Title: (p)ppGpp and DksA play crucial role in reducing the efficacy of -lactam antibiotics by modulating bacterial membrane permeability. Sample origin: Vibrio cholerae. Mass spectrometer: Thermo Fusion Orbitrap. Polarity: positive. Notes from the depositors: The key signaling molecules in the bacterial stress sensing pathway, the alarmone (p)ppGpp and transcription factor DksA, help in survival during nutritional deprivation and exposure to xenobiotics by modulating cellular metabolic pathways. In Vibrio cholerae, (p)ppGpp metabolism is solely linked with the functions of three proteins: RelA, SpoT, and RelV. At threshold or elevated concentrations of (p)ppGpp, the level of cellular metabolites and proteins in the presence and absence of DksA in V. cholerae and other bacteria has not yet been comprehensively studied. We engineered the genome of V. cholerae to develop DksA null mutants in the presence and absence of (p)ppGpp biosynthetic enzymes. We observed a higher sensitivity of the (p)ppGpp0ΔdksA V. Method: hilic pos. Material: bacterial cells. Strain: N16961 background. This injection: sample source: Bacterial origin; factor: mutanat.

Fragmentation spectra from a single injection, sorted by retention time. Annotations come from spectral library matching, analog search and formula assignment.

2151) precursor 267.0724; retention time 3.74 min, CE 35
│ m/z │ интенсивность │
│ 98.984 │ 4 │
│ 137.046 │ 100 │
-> Likely formula C10H10N4O5 ([M+H]+, ion C10H11N4O5+).
Peaks:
137.046 C5H5N4O+
Chance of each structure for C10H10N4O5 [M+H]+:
0.15 O=CC(CO)OC(C=O)n1cnc2c(=O)[nH]cnc21
0.85 none of these

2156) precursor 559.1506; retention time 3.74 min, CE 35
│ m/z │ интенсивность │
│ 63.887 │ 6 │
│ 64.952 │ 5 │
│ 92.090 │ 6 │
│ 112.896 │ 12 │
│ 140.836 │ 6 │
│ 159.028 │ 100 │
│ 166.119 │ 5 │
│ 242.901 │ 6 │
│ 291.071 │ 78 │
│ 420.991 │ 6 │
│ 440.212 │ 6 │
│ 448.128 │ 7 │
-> The ion is C20H24N8NaO10+. This ion alone may not settle the call.
Peaks:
159.028 C5H4N4NaO+
166.119 C5H16N3O3+

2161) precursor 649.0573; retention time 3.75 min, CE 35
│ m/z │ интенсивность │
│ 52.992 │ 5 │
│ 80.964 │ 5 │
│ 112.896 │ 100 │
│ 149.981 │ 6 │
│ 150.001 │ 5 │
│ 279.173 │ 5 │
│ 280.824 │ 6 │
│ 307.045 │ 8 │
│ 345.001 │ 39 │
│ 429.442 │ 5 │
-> Unknown.

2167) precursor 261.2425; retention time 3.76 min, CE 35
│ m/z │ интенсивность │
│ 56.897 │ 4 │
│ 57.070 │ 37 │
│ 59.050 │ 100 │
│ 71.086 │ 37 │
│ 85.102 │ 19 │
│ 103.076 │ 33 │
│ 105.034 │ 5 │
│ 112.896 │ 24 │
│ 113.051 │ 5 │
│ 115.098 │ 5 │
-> Likely formula C15H32O3 ([M+H]+, ion C15H33O3+).
Peaks:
57.070 C4H9+
59.050 C3H7O+
71.086 C5H11+
85.102 C6H13+
103.076 C5H11O2+
Chance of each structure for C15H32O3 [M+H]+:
0.45 1-[2-(2-methoxyethoxy)ethoxy]decane, CCCCCCCCCCOCCOCCOC
0.55 none of these

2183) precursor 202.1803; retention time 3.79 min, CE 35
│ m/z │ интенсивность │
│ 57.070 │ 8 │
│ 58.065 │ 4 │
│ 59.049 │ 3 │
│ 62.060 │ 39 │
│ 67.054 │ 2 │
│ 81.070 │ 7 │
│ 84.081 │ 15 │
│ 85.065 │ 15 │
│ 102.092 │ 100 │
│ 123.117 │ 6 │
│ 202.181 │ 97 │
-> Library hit: 4-Hydroxy-1-(2-hydroxyethyl)-2,2,6,6-tetramethylpiperidine; C11H23NO2; [M+H]+; CC1(C)CC(O)CC(C)(C)N1CCO.
Peaks:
57.070 C4H9+
58.065 C3H8N+
59.049 C3H7O+
62.060 C2H8NO+
67.054 C5H7+
81.070 C6H9+
84.081 C5H10N+ tetrahydropyridinium (piperidine type)
85.065 C5H9O+
102.092 C5H12NO+
123.117 C9H15+ (C2H9NO2 lost)
202.181 C11H24NO2+ (precursor)

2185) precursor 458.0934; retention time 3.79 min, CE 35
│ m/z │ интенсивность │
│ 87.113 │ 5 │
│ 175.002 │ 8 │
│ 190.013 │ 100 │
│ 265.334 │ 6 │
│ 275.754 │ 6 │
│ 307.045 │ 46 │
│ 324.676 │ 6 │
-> No confident match or formula.

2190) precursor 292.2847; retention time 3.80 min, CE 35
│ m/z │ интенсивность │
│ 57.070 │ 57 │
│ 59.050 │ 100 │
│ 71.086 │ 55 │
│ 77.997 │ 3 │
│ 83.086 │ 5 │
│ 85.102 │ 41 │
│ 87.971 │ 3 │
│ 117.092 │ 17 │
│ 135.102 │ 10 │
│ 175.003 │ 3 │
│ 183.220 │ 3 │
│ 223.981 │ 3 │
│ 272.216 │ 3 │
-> Likely formula C16H34O3 ([M+NH4]+, ion C16H38NO3+).
Peaks:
57.070 C4H9+
59.050 C3H7O+
71.086 C5H11+
83.086 C6H11+
85.102 C6H13+
117.092 C6H13O2+
135.102 C6H15O3+

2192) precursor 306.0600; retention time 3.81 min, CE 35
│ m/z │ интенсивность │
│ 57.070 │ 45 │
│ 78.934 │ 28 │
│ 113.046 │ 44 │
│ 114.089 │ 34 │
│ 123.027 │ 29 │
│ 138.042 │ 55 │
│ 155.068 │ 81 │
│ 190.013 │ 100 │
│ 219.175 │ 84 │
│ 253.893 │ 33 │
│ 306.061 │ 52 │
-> Likely formula C10H13N5O4 ([M+K]+, ion C10H13KN5O4+). Class: Purine nucleosides. This ion alone may not settle the call.
Peaks:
57.070 C4H9+
190.013 C5H5KN5O+
306.061 C10H13KN5O4+ (precursor)

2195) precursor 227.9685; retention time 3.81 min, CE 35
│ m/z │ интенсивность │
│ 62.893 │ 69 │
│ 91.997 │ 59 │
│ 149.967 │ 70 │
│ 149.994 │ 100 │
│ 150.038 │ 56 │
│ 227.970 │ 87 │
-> Not annotated.

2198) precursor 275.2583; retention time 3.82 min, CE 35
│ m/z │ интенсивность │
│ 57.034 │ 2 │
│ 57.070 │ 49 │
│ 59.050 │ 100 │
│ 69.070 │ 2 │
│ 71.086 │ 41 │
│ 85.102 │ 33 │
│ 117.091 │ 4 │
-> Likely formula C16H34O3 ([M+H]+, ion C16H35O3+).
Peaks:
57.070 C4H9+
59.050 C3H7O+
71.086 C5H11+
85.102 C6H13+
117.091 C6H13O2+
Chance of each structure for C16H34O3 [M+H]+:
0.11 1-(1-decoxypropan-2-yloxy)propan-2-ol, CCCCCCCCCCOCC(C)OCC(C)O
0.08 CC(C)CCCC(C)CCOCC(C)OCC(C)O (in silico)
0.81 none of these

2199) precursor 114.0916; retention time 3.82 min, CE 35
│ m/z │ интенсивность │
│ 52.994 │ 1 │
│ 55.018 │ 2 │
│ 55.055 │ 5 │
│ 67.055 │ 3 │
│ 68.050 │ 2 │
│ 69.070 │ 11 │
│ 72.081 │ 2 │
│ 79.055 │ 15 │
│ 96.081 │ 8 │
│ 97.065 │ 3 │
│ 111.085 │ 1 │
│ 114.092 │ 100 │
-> The ion is C6H12NO+.
Peaks:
55.018 C3H3O+ (C3H9N lost)
55.055 C4H7+ (C2H5NO lost)
67.055 C5H7+ (CH5NO lost)
68.050 C4H6N+ (C2H6O lost)
69.070 C5H9+ (CH3NO lost)
72.081 C4H10N+ (C2H2O lost)
79.055 C6H7+ (H2O + NH3 lost)
96.081 C6H10N+ (H2O lost)
97.065 C6H9O+ (NH3 lost)
114.092 C6H12NO+ (precursor)

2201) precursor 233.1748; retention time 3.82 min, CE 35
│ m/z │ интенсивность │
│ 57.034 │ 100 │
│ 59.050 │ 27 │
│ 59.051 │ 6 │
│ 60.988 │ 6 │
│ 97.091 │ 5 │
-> The ion is C12H25O4+.
Peaks:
57.034 C3H5O+
59.050 C3H7O+

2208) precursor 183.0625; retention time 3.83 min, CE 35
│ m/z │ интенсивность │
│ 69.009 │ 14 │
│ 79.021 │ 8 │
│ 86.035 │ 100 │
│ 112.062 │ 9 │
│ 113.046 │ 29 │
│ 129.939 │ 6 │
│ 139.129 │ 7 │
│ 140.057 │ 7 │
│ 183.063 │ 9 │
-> Likely formula C5H6N6O2 ([M+H]+, ion C5H7N6O2+).
Peaks:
69.009 C2HN2O+
183.063 C5H7N6O2+ (precursor)

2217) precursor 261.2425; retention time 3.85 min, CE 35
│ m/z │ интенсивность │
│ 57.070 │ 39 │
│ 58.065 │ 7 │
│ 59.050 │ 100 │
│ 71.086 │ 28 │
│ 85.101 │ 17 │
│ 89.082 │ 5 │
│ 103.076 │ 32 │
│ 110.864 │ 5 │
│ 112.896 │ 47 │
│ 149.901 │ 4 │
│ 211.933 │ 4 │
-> Likely formula C15H32O3 ([M+H]+, ion C15H33O3+). Class: Organooxygen compounds.
Peaks:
57.070 C4H9+
59.050 C3H7O+
71.086 C5H11+
85.101 C6H13+
103.076 C5H11O2+
Chance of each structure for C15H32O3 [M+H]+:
0.45 1-[2-(2-methoxyethoxy)ethoxy]decane, CCCCCCCCCCOCCOCCOC
0.55 none of these

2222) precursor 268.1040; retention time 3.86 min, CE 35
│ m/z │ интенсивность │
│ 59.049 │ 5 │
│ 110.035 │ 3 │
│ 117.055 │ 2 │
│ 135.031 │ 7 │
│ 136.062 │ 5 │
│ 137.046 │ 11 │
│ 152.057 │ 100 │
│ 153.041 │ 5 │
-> [M+H]+, C10H13N5O4, N=c1nc(O)c2ncn(C3CC(O)C(CO)O3)c2[nH]1, 2'-Deoxyguanosine [level 2].
Peaks:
110.035 C4H4N3O+
117.055 C5H9O3+ (piece *C1CC(O)C(CO)O1)
135.031 C5H3N4O+
152.057 C5H6N5O+ (piece *n1cnc2c(O)nc(=N)[nH]c21)
153.041 C5H5N4O2+

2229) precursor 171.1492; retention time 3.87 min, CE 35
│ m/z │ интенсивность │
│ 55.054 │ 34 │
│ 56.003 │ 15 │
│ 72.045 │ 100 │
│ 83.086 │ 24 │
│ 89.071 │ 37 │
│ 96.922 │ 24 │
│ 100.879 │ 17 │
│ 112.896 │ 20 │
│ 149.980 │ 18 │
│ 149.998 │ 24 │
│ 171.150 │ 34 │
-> Likely formula C9H18N2O ([M+H]+, ion C9H19N2O+).
Peaks:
55.054 C4H7+
72.045 C3H6NO+ (C6H13N lost)
83.086 C6H11+ (C3H8N2O lost)
89.071 C3H9N2O+ (C6H10 lost)
171.150 C9H19N2O+ (precursor)
Chance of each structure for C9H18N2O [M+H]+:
0.25 3-Cyclohexyl-1,1-dimethylurea, CN(C)C(=O)NC1CCCCC1
0.75 none of these

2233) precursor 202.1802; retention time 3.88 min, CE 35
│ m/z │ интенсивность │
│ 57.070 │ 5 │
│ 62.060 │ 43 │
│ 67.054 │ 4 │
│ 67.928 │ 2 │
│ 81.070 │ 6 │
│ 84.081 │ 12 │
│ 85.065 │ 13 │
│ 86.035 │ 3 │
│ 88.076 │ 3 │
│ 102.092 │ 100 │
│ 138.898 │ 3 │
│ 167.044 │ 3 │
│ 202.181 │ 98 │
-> Neutral formula C11H23NO2 ([M+H]+); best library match 4-Hydroxy-1-(2-hydroxyethyl)-2,2,6,6-tetramethylpiperidine, SMILES C1(C)(C)CC(O)CC(C)(C)N1CCO.
Peaks:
57.070 C4H9+
62.060 C2H8NO+
67.054 C5H7+
81.070 C6H9+
84.081 C5H10N+ tetrahydropyridinium (piperidine type)
85.065 C5H9O+
88.076 C4H10NO+
102.092 C5H12NO+
202.181 C11H24NO2+ (precursor)

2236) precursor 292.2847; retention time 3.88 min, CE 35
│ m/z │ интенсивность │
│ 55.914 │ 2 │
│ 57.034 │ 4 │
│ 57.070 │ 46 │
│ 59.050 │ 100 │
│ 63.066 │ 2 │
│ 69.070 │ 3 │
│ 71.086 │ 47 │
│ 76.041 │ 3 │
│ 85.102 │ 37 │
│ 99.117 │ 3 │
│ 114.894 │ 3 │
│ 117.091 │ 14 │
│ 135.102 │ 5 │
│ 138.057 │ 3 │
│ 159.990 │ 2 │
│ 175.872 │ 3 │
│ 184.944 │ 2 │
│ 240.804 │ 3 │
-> Likely formula C16H34O3 ([M+NH4]+, ion C16H38NO3+).
Peaks:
57.070 C4H9+
59.050 C3H7O+
71.086 C5H11+
85.102 C6H13+
117.091 C6H13O2+
135.102 C6H15O3+

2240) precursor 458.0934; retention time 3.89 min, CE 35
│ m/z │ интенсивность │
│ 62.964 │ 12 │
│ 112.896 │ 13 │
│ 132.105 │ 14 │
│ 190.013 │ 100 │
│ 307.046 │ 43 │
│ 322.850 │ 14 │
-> Unknown.

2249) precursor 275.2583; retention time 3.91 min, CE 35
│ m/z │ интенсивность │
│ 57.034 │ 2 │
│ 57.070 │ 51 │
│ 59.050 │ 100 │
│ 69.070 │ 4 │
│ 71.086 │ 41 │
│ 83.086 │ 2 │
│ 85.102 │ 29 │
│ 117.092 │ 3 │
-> Likely formula C16H34O3 ([M+H]+, ion C16H35O3+).
Peaks:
57.070 C4H9+
59.050 C3H7O+
71.086 C5H11+
85.102 C6H13+
Chance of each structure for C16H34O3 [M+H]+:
0.11 1-(1-decoxypropan-2-yloxy)propan-2-ol, CCCCCCCCCCOCC(C)OCC(C)O
0.08 CC(C)CCCC(C)CCOCC(C)OCC(C)O (in silico)
0.81 none of these

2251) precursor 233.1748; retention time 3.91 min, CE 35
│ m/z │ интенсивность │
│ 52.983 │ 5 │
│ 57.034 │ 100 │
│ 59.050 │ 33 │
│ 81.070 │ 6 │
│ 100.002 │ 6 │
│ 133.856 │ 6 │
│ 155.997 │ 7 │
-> The ion is C12H25O4+.
Peaks:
57.034 C3H5O+
59.050 C3H7O+
81.070 C6H9+
Chance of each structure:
0.05 C=CCOCC(C)OCC(C)OCC(C)O as [M+H]+
0.05 Tetrapropylene glycol, CC(O)COC(C)COC(C)COC(C)CO as [M+H-H2O]+
0.90 none of these

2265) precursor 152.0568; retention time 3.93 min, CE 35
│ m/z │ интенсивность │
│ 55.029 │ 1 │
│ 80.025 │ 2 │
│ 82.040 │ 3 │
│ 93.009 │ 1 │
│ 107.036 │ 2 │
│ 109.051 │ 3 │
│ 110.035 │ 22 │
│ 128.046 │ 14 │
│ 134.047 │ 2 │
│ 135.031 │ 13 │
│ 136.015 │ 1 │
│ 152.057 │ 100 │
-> Neutral formula C5H5N5O ([M+H]+); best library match guanine, SMILES Nc1nc2nc[nH]c2c(=O)[nH]1.
Peaks:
109.051 C4H5N4+ (HNCO lost)
110.035 C4H4N3O+ (CH2N2 lost)
134.047 C5H4N5+ (H2O lost)
135.031 C5H3N4O+ (NH3 lost)
152.057 C5H6N5O+ (precursor)

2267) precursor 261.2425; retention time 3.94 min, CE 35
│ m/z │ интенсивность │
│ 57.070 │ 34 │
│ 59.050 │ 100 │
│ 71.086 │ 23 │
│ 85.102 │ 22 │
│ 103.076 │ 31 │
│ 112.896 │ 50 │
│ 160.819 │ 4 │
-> Likely formula C15H32O3 ([M+H]+, ion C15H33O3+).
Peaks:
57.070 C4H9+
59.050 C3H7O+
71.086 C5H11+
85.102 C6H13+
103.076 C5H11O2+
Chance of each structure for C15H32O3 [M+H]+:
0.45 1-[2-(2-methoxyethoxy)ethoxy]decane, CCCCCCCCCCOCCOCCOC
0.55 none of these

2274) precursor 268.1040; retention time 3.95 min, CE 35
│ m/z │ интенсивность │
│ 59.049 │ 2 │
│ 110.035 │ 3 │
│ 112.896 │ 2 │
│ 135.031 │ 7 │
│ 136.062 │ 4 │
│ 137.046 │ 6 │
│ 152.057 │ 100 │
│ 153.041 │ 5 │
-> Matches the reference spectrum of 2'-Deoxyguanosine. Formula C10H13N5O4, ion [M+H]+, structure N=c1nc(O)c2ncn(C3CC(O)C(CO)O3)c2[nH]1.
Peaks:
110.035 C4H4N3O+
135.031 C5H3N4O+
152.057 C5H6N5O+ (piece *n1cnc2c(O)nc(=N)[nH]c21)
153.041 C5H5N4O2+

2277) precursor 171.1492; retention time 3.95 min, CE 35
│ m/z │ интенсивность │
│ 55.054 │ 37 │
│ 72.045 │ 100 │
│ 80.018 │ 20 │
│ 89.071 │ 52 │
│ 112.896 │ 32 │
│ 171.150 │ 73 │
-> Likely formula C9H18N2O ([M+H]+, ion C9H19N2O+).
Peaks:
55.054 C4H7+
72.045 C3H6NO+ (C6H13N lost)
89.071 C3H9N2O+ (C6H10 lost)
171.150 C9H19N2O+ (precursor)
Chance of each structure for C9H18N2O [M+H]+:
0.20 3-Cyclohexyl-1,1-dimethylurea, CN(C)C(=O)NC1CCCCC1
0.80 none of these
